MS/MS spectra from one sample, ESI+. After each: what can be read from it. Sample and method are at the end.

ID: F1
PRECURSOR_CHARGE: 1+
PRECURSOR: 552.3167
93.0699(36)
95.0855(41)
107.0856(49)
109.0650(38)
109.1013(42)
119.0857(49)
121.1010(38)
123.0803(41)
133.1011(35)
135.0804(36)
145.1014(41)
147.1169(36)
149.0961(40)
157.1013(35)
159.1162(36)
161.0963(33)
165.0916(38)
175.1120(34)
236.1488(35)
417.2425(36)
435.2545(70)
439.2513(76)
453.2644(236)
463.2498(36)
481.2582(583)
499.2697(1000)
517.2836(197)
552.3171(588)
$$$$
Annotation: C29H46NO9+; most likely C29H42O9 as [M+NH4]+. No structure assigned. It comes off at 483 s.
Annotated peaks: 552.3171: C29H46NO9+ precursor; 499.2697: C29H39O7+ (loss of 2 H2O + NH3); 481.2582: C29H37O6+ (loss of H9NO3); 453.2644: C28H37O5+ (loss of CH9NO4); 145.1014: C11H13+; 123.0803: C8H11O+; 119.0857: C9H11+; 109.1013: C8H13+; 107.0856: C8H11+; 95.0855: C7H11+

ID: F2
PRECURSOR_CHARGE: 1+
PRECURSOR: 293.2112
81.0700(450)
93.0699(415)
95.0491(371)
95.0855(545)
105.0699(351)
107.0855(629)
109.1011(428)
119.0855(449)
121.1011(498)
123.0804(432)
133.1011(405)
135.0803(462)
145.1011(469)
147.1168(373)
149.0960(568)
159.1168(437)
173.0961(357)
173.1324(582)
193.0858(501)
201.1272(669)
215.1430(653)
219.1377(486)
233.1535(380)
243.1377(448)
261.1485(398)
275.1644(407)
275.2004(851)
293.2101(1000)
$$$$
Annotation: The ion is C18H29O3+. It comes off at 484 s.
Annotated peaks: 293.2101: C18H29O3+ precursor; 275.2004: C18H27O2+ (loss of H2O); 233.1535: C15H21O2+ (loss of C3H8O); 219.1377: C14H19O2+ (loss of C4H10O); 215.1430: C15H19O+ (loss of C3H10O2); 193.0858: C11H13O3+; 173.1324: C13H17+; 159.1168: C12H15+; 149.0960: C10H13O+; 147.1168: C11H15+; 145.1011: C11H13+; 135.0803: C9H11O+; 133.1011: C10H13+; 123.0804: C8H11O+; 119.0855: C9H11+; 109.1011: C8H13+; 107.0855: C8H11+; 105.0699: C8H9+; 95.0855: C7H11+; 95.0491: C6H7O+; 93.0699: C7H9+; 81.0700: C6H9+

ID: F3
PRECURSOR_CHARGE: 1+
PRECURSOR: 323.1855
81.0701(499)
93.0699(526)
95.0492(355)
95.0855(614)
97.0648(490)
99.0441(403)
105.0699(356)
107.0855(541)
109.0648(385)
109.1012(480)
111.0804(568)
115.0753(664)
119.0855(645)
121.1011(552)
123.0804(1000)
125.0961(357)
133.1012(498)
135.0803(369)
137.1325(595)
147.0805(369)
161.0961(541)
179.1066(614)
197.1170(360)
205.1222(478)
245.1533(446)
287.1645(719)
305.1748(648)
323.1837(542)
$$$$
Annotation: The ion is C18H27O5+. It comes off at 485 s.
Annotated peaks: 323.1837: C18H27O5+ precursor; 305.1748: C18H25O4+ (loss of H2O); 287.1645: C18H23O3+ (loss of 2 H2O); 245.1533: C16H21O2+ (loss of C2H6O3); 205.1222: C13H17O2+; 197.1170: C11H17O3+; 179.1066: C11H15O2+; 161.0961: C11H13O+; 147.0805: C10H11O+; 137.1325: C10H17+; 135.0803: C9H11O+; 133.1012: C10H13+; 125.0961: C8H13O+; 123.0804: C8H11O+; 119.0855: C9H11+; 115.0753: C6H11O2+; 111.0804: C7H11O+; 109.1012: C8H13+; 109.0648: C7H9O+; 107.0855: C8H11+; 105.0699: C8H9+; 99.0441: C5H7O2+; 97.0648: C6H9O+; 95.0855: C7H11+; 95.0492: C6H7O+; 93.0699: C7H9+; 81.0701: C6H9+

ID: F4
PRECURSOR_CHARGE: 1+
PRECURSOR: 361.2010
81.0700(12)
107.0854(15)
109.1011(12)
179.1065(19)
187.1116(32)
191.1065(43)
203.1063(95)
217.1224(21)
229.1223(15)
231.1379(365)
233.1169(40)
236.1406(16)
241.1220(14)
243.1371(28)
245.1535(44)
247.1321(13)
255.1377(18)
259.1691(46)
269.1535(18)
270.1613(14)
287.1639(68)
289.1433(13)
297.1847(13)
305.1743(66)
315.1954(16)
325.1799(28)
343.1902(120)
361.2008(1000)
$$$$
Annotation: The ion is C21H29O5+. It comes off at 485 s.
Annotated peaks: 361.2008: C21H29O5+ precursor; 343.1902: C21H27O4+ (loss of H2O); 325.1799: C21H25O3+ (loss of 2 H2O); 315.1954: C20H27O3+ (loss of CH2O2); 305.1743: C18H25O4+ (loss of C3H4O); 287.1639: C18H23O3+ (loss of C3H6O2); 269.1535: C18H21O2+ (loss of C3H8O3); 259.1691: C17H23O2+; 255.1377: C17H19O2+; 245.1535: C16H21O2+; 243.1371: C16H19O2+; 233.1169: C14H17O3+; 231.1379: C15H19O2+; 217.1224: C14H17O2+; 203.1063: C13H15O2+; 191.1065: C12H15O2+; 187.1116: C13H15O+; 179.1065: C11H15O2+; 107.0854: C8H11+

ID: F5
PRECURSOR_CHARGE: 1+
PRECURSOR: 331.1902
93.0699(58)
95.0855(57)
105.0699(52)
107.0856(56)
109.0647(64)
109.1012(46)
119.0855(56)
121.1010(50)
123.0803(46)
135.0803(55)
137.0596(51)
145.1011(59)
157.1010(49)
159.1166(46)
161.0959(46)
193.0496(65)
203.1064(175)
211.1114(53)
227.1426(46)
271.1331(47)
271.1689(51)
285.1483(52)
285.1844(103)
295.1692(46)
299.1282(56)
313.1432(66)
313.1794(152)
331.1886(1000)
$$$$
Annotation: The ion is C20H27O4+. It comes off at 485 s.
Annotated peaks: 331.1886: C20H27O4+ precursor; 313.1794: C20H25O3+ (loss of H2O); 295.1692: C20H23O2+ (loss of 2 H2O); 285.1844: C19H25O2+ (loss of CH2O2); 285.1483: C18H21O3+ (loss of C2H6O); 271.1689: C18H23O2+ (loss of C2H4O2); 271.1331: C17H19O3+ (loss of C3H8O); 227.1426: C16H19O+; 211.1114: C15H15O+; 203.1064: C13H15O2+; 193.0496: C10H9O4+; 161.0959: C11H13O+; 159.1166: C12H15+; 157.1010: C12H13+; 145.1011: C11H13+; 137.0596: C8H9O2+; 135.0803: C9H11O+; 123.0803: C8H11O+; 119.0855: C9H11+; 109.1012: C8H13+; 109.0647: C7H9O+; 107.0856: C8H11+; 105.0699: C8H9+; 95.0855: C7H11+; 93.0699: C7H9+

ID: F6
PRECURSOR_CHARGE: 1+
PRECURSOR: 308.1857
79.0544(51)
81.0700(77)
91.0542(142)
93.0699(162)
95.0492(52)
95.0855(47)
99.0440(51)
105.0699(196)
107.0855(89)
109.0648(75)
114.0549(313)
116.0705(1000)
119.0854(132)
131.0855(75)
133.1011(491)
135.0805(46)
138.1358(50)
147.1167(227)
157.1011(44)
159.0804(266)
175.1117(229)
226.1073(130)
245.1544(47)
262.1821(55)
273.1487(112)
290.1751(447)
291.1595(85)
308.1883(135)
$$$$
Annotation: C17H26NO4+; most likely C17H25NO4 as [M+H]+. No structure assigned. It comes off at 486 s.
Annotated peaks: 308.1883: C17H26NO4+ precursor; 291.1595: C17H23O4+ (loss of NH3); 290.1751: C17H24NO3+ (loss of H2O); 273.1487: C17H21O3+ (loss of H2O + NH3); 245.1544: C16H21O2+ (loss of CH5NO2); 226.1073: C11H16NO4+ (loss of C6H10); 175.1117: C12H15O+; 159.0804: C11H11O+; 157.1011: C12H13+; 147.1167: C11H15+; 135.0805: C9H11O+; 133.1011: C10H13+; 131.0855: C10H11+; 119.0854: C9H11+; 116.0705: C5H10NO2+; 114.0549: C5H8NO2+; 109.0648: C7H9O+; 107.0855: C8H11+; 105.0699: C8H9+; 99.0440: C5H7O2+; 95.0855: C7H11+; 95.0492: C6H7O+; 93.0699: C7H9+; 91.0542: C7H7+; 81.0700: C6H9+; 79.0544: C6H7+

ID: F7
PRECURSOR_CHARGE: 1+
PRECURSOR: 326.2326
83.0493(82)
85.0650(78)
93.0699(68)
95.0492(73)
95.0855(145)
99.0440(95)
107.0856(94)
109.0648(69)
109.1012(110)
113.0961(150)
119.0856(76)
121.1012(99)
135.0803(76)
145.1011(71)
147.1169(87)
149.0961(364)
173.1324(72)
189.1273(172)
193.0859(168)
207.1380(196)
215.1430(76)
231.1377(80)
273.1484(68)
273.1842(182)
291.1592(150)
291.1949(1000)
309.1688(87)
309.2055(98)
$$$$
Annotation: C18H32NO4+; most likely C18H28O4 as [M+NH4]+. No structure assigned. It comes off at 487 s.
Annotated peaks: 309.2055: C18H29O4+ (loss of NH3); 291.1949: C18H27O3+ (loss of H2O + NH3); 273.1842: C18H25O2+ (loss of 2 H2O + NH3); 231.1377: C15H19O2+ (loss of C3H13NO2); 215.1430: C15H19O+; 207.1380: C13H19O2+; 173.1324: C13H17+; 149.0961: C10H13O+; 147.1169: C11H15+; 145.1011: C11H13+; 135.0803: C9H11O+; 119.0856: C9H11+; 113.0961: C7H13O+; 109.1012: C8H13+; 109.0648: C7H9O+; 107.0856: C8H11+; 99.0440: C5H7O2+; 95.0855: C7H11+; 95.0492: C6H7O+; 93.0699: C7H9+; 85.0650: C5H9O+; 83.0493: C5H7O+

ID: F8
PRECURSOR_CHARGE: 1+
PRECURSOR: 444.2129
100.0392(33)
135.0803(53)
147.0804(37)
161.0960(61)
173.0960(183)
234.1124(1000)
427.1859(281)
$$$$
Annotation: The ion is C23H30N3O6+. It comes off at 487 s.
Annotated peaks: 427.1859: C23H27N2O6+ (loss of NH3); 234.1124: C13H16NO3+; 173.0960: C12H13O+; 161.0960: C11H13O+; 135.0803: C9H11O+

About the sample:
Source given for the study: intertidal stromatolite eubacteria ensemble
Instrument: Q Exactive
Sample metadata: extract: methanol (100%); material: pool water (dissolved organic matter); method: C18 reverse phase, positive ESI, Q Exactive; setting: stromatolite barrage pool; site: S2
Title: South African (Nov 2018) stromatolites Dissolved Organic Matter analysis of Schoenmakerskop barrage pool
